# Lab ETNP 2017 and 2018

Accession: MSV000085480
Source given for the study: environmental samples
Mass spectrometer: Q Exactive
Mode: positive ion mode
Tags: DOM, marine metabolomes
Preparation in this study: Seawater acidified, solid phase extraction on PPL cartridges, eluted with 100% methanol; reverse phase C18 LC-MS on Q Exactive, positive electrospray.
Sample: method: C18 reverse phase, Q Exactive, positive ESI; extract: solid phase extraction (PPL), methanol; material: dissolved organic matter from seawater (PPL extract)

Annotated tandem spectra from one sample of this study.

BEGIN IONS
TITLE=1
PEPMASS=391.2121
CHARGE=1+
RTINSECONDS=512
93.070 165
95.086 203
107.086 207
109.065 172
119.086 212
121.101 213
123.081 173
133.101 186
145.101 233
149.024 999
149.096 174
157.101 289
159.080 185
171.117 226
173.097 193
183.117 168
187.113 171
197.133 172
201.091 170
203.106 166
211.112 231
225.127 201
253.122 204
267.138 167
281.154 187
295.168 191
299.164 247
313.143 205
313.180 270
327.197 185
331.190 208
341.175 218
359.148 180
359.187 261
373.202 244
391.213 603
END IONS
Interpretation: Composition C22H31O6+; not identified further.
Peak assignments: 391.213: C22H31O6+ (precursor); 373.202: C22H29O5+ (loss of H2O); 359.187: C21H27O5+ (loss of CH4O); 341.175: C21H25O4+ (loss of CH6O2); 331.190: C20H27O4+ (loss of C2H4O2); 327.197: C21H27O3+ (loss of CH2O2 + H2O); 313.180: C20H25O3+ (loss of C2H6O3); 313.143: C19H21O4+ (loss of C3H10O2); 299.164: C19H23O3+ (loss of C3H8O3); 295.168: C20H23O2+ (loss of C2H8O4); 281.154: C19H21O2+; 225.127: C16H17O+; 211.112: C15H15O+; 203.106: C13H15O2+; 201.091: C13H13O2+; 197.133: C15H17+; 187.113: C13H15O+; 183.117: C14H15+; 173.097: C12H13O+; 171.117: C13H15+; 159.080: C11H11O+; 157.101: C12H13+; 149.096: C10H13O+; 149.024: C8H5O3+; 145.101: C11H13+; 133.101: C10H13+; 123.081: C8H11O+; 121.101: C9H13+; 119.086: C9H11+; 109.065: C7H9O+; 107.086: C8H11+; 95.086: C7H11+; 93.070: C7H9+

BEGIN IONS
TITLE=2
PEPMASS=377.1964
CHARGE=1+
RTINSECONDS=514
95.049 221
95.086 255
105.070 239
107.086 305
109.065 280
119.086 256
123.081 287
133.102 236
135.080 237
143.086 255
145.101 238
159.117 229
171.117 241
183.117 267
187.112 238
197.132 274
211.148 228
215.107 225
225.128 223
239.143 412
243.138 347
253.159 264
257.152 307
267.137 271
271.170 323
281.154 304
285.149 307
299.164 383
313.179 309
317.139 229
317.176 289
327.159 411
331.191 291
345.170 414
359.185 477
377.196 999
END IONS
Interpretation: Composition C21H29O6+; not identified further.
Peak assignments: 377.196: C21H29O6+ (precursor); 359.185: C21H27O5+ (loss of H2O); 345.170: C20H25O5+ (loss of CH4O); 331.191: C20H27O4+ (loss of CH2O2); 327.159: C20H23O4+ (loss of CH6O2); 317.176: C19H25O4+ (loss of C2H4O2); 317.139: C18H21O5+ (loss of C3H8O); 313.179: C20H25O3+ (loss of CH2O2 + H2O); 299.164: C19H23O3+ (loss of C2H6O3); 285.149: C18H21O3+ (loss of C3H8O3); 281.154: C19H21O2+ (loss of C2H8O4); 271.170: C18H23O2+; 267.137: C18H19O2+; 253.159: C18H21O+; 243.138: C16H19O2+; 239.143: C17H19O+; 225.128: C16H17O+; 215.107: C14H15O2+; 211.148: C16H19+; 197.132: C15H17+; 187.112: C13H15O+; 183.117: C14H15+; 171.117: C13H15+; 159.117: C12H15+; 145.101: C11H13+; 143.086: C11H11+; 135.080: C9H11O+; 133.102: C10H13+; 123.081: C8H11O+; 119.086: C9H11+; 109.065: C7H9O+; 107.086: C8H11+; 105.070: C8H9+; 95.086: C7H11+; 95.049: C6H7O+

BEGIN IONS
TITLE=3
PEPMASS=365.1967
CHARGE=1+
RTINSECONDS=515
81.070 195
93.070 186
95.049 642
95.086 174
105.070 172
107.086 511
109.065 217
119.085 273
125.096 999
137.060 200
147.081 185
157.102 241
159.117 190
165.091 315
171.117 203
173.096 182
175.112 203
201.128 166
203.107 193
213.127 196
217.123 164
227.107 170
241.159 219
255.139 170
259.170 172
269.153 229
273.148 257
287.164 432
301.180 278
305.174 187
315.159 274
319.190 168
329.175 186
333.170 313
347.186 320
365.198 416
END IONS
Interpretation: Composition C20H29O6+; not identified further.
Peak assignments: 365.198: C20H29O6+ (precursor); 347.186: C20H27O5+ (loss of H2O); 333.170: C19H25O5+ (loss of CH4O); 329.175: C20H25O4+ (loss of 2 H2O); 319.190: C19H27O4+ (loss of CH2O2); 315.159: C19H23O4+ (loss of CH6O2); 305.174: C18H25O4+ (loss of C2H4O2); 301.180: C19H25O3+ (loss of CH2O2 + H2O); 287.164: C18H23O3+ (loss of C2H6O3); 273.148: C17H21O3+ (loss of C3H8O3); 269.153: C18H21O2+ (loss of C2H8O4); 259.170: C17H23O2+; 255.139: C17H19O2+; 241.159: C17H21O+; 217.123: C14H17O2+; 203.107: C13H15O2+; 201.128: C14H17O+; 175.112: C12H15O+; 173.096: C12H13O+; 171.117: C13H15+; 165.091: C10H13O2+; 159.117: C12H15+; 157.102: C12H13+; 147.081: C10H11O+; 137.060: C8H9O2+; 125.096: C8H13O+; 119.085: C9H11+; 109.065: C7H9O+; 107.086: C8H11+; 105.070: C8H9+; 95.086: C7H11+; 95.049: C6H7O+; 93.070: C7H9+; 81.070: C6H9+

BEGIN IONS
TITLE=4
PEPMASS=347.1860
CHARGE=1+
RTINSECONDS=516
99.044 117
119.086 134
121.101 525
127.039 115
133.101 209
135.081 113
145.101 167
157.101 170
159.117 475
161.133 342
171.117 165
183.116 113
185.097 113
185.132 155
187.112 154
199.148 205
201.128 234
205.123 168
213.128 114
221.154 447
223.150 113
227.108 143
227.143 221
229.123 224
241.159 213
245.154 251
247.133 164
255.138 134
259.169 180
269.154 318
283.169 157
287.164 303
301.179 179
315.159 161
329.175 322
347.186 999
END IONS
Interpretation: Composition C20H27O5+; not identified further.
Peak assignments: 347.186: C20H27O5+ (precursor); 329.175: C20H25O4+ (loss of H2O); 315.159: C19H23O4+ (loss of CH4O); 301.179: C19H25O3+ (loss of CH2O2); 287.164: C18H23O3+ (loss of C2H4O2); 283.169: C19H23O2+ (loss of CH2O2 + H2O); 269.154: C18H21O2+ (loss of C2H6O3); 259.169: C17H23O2+ (loss of C3H4O3); 255.138: C17H19O2+ (loss of C3H8O3); 247.133: C15H19O3+; 245.154: C16H21O2+; 241.159: C17H21O+; 229.123: C15H17O2+; 227.143: C16H19O+; 221.154: C14H21O2+; 213.128: C15H17O+; 205.123: C13H17O2+; 201.128: C14H17O+; 199.148: C15H19+; 187.112: C13H15O+; 185.132: C14H17+; 185.097: C13H13O+; 183.116: C14H15+; 171.117: C13H15+; 161.133: C12H17+; 159.117: C12H15+; 157.101: C12H13+; 145.101: C11H13+; 135.081: C9H11O+; 133.101: C10H13+; 127.039: C6H7O3+; 121.101: C9H13+; 119.086: C9H11+; 99.044: C5H7O2+

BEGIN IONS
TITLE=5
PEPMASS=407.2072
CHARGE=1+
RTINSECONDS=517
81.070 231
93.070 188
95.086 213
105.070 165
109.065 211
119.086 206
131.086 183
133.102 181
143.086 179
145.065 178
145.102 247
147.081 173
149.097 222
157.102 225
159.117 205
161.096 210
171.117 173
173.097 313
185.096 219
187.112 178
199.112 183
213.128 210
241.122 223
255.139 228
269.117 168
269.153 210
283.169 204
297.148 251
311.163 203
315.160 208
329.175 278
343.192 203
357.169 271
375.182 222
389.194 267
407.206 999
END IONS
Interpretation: Likely formula C22H30O7 ([M+H]+, ion C22H31O7+).
Peak assignments: 407.206: C22H31O7+ (precursor); 375.182: C21H27O6+ (loss of CH4O); 357.169: C21H25O5+ (loss of CH6O2); 343.192: C21H27O4+ (loss of CH2O2 + H2O); 329.175: C20H25O4+ (loss of C2H6O3); 315.160: C19H23O4+ (loss of C3H8O3); 311.163: C20H23O3+ (loss of C2H8O4); 297.148: C19H21O3+; 283.169: C19H23O2+; 269.153: C18H21O2+; 255.139: C17H19O2+; 241.122: C16H17O2+; 213.128: C15H17O+; 199.112: C14H15O+; 187.112: C13H15O+; 185.096: C13H13O+; 173.097: C12H13O+; 171.117: C13H15+; 161.096: C11H13O+; 159.117: C12H15+; 157.102: C12H13+; 149.097: C10H13O+; 147.081: C10H11O+; 145.102: C11H13+; 145.065: C10H9O+; 143.086: C11H11+; 133.102: C10H13+; 131.086: C10H11+; 119.086: C9H11+; 109.065: C7H9O+; 105.070: C8H9+; 95.086: C7H11+; 93.070: C7H9+; 81.070: C6H9+

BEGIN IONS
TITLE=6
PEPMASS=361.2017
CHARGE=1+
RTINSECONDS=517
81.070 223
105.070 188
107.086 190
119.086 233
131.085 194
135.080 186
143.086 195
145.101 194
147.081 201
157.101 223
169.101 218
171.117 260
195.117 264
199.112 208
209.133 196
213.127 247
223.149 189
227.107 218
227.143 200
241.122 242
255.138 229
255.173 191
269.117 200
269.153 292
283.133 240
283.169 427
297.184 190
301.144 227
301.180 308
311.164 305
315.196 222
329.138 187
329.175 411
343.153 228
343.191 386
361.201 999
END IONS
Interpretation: Composition C21H29O5+; not identified further.
Peak assignments: 361.201: C21H29O5+ (precursor); 343.191: C21H27O4+ (loss of H2O); 329.175: C20H25O4+ (loss of CH4O); 315.196: C20H27O3+ (loss of CH2O2); 311.164: C20H23O3+ (loss of CH6O2); 301.180: C19H25O3+ (loss of C2H4O2); 301.144: C18H21O4+ (loss of C3H8O); 297.184: C20H25O2+ (loss of CH2O2 + H2O); 283.169: C19H23O2+ (loss of C2H6O3); 283.133: C18H19O3+ (loss of C3H10O2); 269.153: C18H21O2+ (loss of C3H8O3); 255.138: C17H19O2+; 241.122: C16H17O2+; 227.143: C16H19O+; 227.107: C15H15O2+; 223.149: C17H19+; 213.127: C15H17O+; 209.133: C16H17+; 199.112: C14H15O+; 195.117: C15H15+; 171.117: C13H15+; 169.101: C13H13+; 157.101: C12H13+; 147.081: C10H11O+; 145.101: C11H13+; 143.086: C11H11+; 135.080: C9H11O+; 131.085: C10H11+; 119.086: C9H11+; 107.086: C8H11+; 105.070: C8H9+; 81.070: C6H9+

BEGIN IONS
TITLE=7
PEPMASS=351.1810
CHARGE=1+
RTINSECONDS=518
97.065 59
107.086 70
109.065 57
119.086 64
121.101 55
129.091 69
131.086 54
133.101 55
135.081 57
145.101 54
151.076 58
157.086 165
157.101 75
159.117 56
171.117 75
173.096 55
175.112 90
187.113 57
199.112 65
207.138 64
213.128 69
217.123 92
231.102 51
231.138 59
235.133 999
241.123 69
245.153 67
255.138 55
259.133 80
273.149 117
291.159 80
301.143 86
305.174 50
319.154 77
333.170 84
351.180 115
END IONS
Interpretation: Composition C19H27O6+; not identified further.
Peak assignments: 351.180: C19H27O6+ (precursor); 333.170: C19H25O5+ (loss of H2O); 319.154: C18H23O5+ (loss of CH4O); 305.174: C18H25O4+ (loss of CH2O2); 301.143: C18H21O4+ (loss of CH6O2); 291.159: C17H23O4+ (loss of C2H4O2); 273.149: C17H21O3+ (loss of C2H6O3); 259.133: C16H19O3+ (loss of C3H8O3); 255.138: C17H19O2+ (loss of C2H8O4); 245.153: C16H21O2+; 241.123: C16H17O2+; 235.133: C14H19O3+; 231.138: C15H19O2+; 231.102: C14H15O3+; 217.123: C14H17O2+; 213.128: C15H17O+; 207.138: C13H19O2+; 199.112: C14H15O+; 175.112: C12H15O+; 173.096: C12H13O+; 171.117: C13H15+; 159.117: C12H15+; 157.101: C12H13+; 157.086: C8H13O3+; 151.076: C9H11O2+; 145.101: C11H13+; 135.081: C9H11O+; 133.101: C10H13+; 131.086: C10H11+; 129.091: C7H13O2+; 121.101: C9H13+; 119.086: C9H11+; 109.065: C7H9O+; 107.086: C8H11+; 97.065: C6H9O+

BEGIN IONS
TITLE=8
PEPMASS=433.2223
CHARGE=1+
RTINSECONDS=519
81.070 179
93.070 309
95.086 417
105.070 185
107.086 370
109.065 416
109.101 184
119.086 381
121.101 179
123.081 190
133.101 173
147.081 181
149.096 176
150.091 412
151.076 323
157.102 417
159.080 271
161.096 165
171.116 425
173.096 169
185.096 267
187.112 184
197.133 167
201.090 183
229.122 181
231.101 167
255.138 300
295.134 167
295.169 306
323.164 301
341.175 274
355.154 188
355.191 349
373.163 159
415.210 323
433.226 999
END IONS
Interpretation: Unknown.

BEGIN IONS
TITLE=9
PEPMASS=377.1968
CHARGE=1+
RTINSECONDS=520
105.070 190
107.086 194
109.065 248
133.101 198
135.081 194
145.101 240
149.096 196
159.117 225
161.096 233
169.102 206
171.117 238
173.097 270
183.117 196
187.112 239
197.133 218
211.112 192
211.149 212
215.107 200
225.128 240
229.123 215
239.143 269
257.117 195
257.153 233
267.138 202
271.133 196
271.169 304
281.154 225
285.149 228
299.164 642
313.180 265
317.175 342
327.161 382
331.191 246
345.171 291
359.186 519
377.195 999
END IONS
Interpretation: Composition C21H29O6+; not identified further. Likely class: Prenol lipids.
Peak assignments: 377.195: C21H29O6+ (precursor); 359.186: C21H27O5+ (loss of H2O); 345.171: C20H25O5+ (loss of CH4O); 331.191: C20H27O4+ (loss of CH2O2); 327.161: C20H23O4+ (loss of CH6O2); 317.175: C19H25O4+ (loss of C2H4O2); 313.180: C20H25O3+ (loss of CH2O2 + H2O); 299.164: C19H23O3+ (loss of C2H6O3); 285.149: C18H21O3+ (loss of C3H8O3); 281.154: C19H21O2+ (loss of C2H8O4); 271.169: C18H23O2+; 271.133: C17H19O3+; 267.138: C18H19O2+; 257.153: C17H21O2+; 257.117: C16H17O3+; 239.143: C17H19O+; 229.123: C15H17O2+; 225.128: C16H17O+; 215.107: C14H15O2+; 211.149: C16H19+; 211.112: C15H15O+; 197.133: C15H17+; 187.112: C13H15O+; 183.117: C14H15+; 173.097: C12H13O+; 171.117: C13H15+; 169.102: C13H13+; 161.096: C11H13O+; 159.117: C12H15+; 149.096: C10H13O+; 145.101: C11H13+; 135.081: C9H11O+; 133.101: C10H13+; 109.065: C7H9O+; 107.086: C8H11+; 105.070: C8H9+

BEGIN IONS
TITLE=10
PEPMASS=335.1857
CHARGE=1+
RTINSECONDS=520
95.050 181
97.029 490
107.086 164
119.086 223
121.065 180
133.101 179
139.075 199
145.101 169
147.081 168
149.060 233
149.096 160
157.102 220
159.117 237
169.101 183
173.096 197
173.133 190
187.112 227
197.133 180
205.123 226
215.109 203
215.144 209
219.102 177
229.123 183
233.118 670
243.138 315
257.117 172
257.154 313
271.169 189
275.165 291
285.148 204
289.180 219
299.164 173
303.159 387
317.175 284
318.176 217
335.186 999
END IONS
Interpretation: Composition C19H27O5+; not identified further.
Peak assignments: 335.186: C19H27O5+ (precursor); 317.175: C19H25O4+ (loss of H2O); 303.159: C18H23O4+ (loss of CH4O); 299.164: C19H23O3+ (loss of 2 H2O); 289.180: C18H25O3+ (loss of CH2O2); 285.148: C18H21O3+ (loss of CH6O2); 275.165: C17H23O3+ (loss of C2H4O2); 271.169: C18H23O2+ (loss of CH2O2 + H2O); 257.154: C17H21O2+ (loss of C2H6O3); 257.117: C16H17O3+ (loss of C3H10O2); 243.138: C16H19O2+ (loss of C3H8O3); 233.118: C14H17O3+; 229.123: C15H17O2+; 219.102: C13H15O3+; 215.144: C15H19O+; 205.123: C13H17O2+; 197.133: C15H17+; 187.112: C13H15O+; 173.133: C13H17+; 173.096: C12H13O+; 169.101: C13H13+; 159.117: C12H15+; 157.102: C12H13+; 149.096: C10H13O+; 149.060: C9H9O2+; 147.081: C10H11O+; 145.101: C11H13+; 139.075: C8H11O2+; 133.101: C10H13+; 121.065: C8H9O+; 119.086: C9H11+; 107.086: C8H11+; 97.029: C5H5O2+; 95.050: C6H7O+

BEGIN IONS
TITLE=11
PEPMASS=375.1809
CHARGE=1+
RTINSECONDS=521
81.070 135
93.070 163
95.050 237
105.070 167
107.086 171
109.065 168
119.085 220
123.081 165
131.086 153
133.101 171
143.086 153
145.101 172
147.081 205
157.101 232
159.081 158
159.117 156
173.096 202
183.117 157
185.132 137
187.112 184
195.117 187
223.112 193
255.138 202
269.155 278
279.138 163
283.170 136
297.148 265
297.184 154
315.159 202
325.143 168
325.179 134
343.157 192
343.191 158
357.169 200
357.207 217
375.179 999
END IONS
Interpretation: Composition C21H27O6+; not identified further.
Possible structures for C21H26O6 [M+H]+ (probability): COC(=O)C1C2CCC3C45CC(c6ccoc6)OC4OC(O2)C13CCC5C: 4%; COC(=O)C1CC(=O)CC2C1(C)CCC(C)C21CC(c2ccoc2)OC1=O: 4%; C=C1CCC2(OC)OC(=O)C(C)=C2C2C1C13OC1(CC(C)C3O)C1OC21C: 3%; other: 89%
Peak assignments: 375.179: C21H27O6+ (precursor); 357.169: C21H25O5+ (loss of H2O); 325.143: C20H21O4+ (loss of CH6O2); 315.159: C19H23O4+ (loss of C2H4O2); 297.184: C20H25O2+ (loss of CH2O4); 297.148: C19H21O3+ (loss of C2H6O3); 283.170: C19H23O2+ (loss of C2H4O4); 279.138: C19H19O2+ (loss of C2H8O4); 269.155: C18H21O2+; 255.138: C17H19O2+; 223.112: C16H15O+; 195.117: C15H15+; 187.112: C13H15O+; 185.132: C14H17+; 183.117: C14H15+; 173.096: C12H13O+; 159.117: C12H15+; 159.081: C11H11O+; 157.101: C12H13+; 147.081: C10H11O+; 145.101: C11H13+; 143.086: C11H11+; 133.101: C10H13+; 131.086: C10H11+; 123.081: C8H11O+; 119.085: C9H11+; 109.065: C7H9O+; 107.086: C8H11+; 105.070: C8H9+; 95.050: C6H7O+; 93.070: C7H9+; 81.070: C6H9+

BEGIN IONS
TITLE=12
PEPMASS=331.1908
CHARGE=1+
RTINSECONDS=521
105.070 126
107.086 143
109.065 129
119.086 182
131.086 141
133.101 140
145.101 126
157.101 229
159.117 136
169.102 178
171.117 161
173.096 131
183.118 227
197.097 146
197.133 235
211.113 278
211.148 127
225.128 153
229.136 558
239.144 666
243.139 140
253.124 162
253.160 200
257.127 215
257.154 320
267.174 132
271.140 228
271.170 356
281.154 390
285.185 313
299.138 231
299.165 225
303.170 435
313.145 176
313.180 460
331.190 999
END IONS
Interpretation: Composition C20H27O4+; not identified further.
Peak assignments: 331.190: C20H27O4+ (precursor); 313.180: C20H25O3+ (loss of H2O); 299.165: C19H23O3+ (loss of CH4O); 285.185: C19H25O2+ (loss of CH2O2); 281.154: C19H21O2+ (loss of CH6O2); 271.170: C18H23O2+ (loss of C2H4O2); 267.174: C19H23O+ (loss of CH2O2 + H2O); 257.154: C17H21O2+ (loss of C3H6O2); 253.160: C18H21O+ (loss of C2H6O3); 253.124: C17H17O2+ (loss of C3H10O2); 243.139: C16H19O2+ (loss of C4H8O2); 239.144: C17H19O+ (loss of C3H8O3); 225.128: C16H17O+; 211.148: C16H19+; 211.113: C15H15O+; 197.133: C15H17+; 197.097: C14H13O+; 183.118: C14H15+; 173.096: C12H13O+; 171.117: C13H15+; 169.102: C13H13+; 159.117: C12H15+; 157.101: C12H13+; 145.101: C11H13+; 133.101: C10H13+; 131.086: C10H11+; 119.086: C9H11+; 109.065: C7H9O+; 107.086: C8H11+; 105.070: C8H9+
